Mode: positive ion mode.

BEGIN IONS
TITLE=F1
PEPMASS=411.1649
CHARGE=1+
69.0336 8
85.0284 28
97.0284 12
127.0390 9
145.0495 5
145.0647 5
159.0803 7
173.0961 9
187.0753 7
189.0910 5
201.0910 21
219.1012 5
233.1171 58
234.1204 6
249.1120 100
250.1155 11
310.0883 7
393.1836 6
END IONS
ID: The ion is C20H27O9+. Confidence 0.95. It comes off at 183 s.
Peaks: 69.0336 C4H5O+ | 85.0284 C4H5O2+ | 97.0284 C5H5O2+ | 127.0390 C6H7O3+ | 145.0495 C6H9O4+ | 145.0647 C10H9O+ | 159.0803 C11H11O+ | 173.0961 C12H13O+ | 187.0753 C12H11O2+ | 189.0910 C12H13O2+ | 201.0910 C13H13O2+ | 219.1012 C13H15O3+ | 233.1171 C14H17O3+ | 249.1120 C14H17O4+

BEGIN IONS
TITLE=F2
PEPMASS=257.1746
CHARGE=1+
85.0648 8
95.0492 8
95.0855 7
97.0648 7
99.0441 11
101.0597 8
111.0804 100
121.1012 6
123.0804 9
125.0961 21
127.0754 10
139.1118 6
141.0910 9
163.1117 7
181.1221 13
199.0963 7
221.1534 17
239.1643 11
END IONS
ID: The ion is C14H25O4+. Confidence 0.99. It comes off at 168 s.
Peaks: 85.0648 C5H9O+ | 95.0492 C6H7O+ | 95.0855 C7H11+ | 97.0648 C6H9O+ | 99.0441 C5H7O2+ | 101.0597 C5H9O2+ | 111.0804 C7H11O+ | 123.0804 C8H11O+ | 127.0754 C7H11O2+ | 139.1118 C9H15O+ | 141.0910 C8H13O2+ | 163.1117 C11H15O+ (C3H10O3 lost) | 181.1221 C11H17O2+ (C3H8O2 lost) | 199.0963 C10H15O4+ (C4H10 lost) | 221.1534 C14H21O2+ (2 H2O lost) | 239.1643 C14H23O3+ (H2O lost)

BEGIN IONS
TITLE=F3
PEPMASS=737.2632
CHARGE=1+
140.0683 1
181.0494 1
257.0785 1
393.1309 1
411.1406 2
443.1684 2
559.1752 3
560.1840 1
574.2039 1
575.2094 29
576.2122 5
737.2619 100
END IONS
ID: Likely formula C33H46O17 ([M+Na]+, ion C33H46NaO17+). Likely class: Lignan glycosides. Confidence 0.99. It comes off at 168 s.
Peaks: 411.1406 C21H24NaO7+ | 575.2094 C27H36NaO12+ | 737.2619 precursor

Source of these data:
Acquired on: Q Exactive
Method: C18 positive ESI Q Exactive Plus
Run type: blank
Title: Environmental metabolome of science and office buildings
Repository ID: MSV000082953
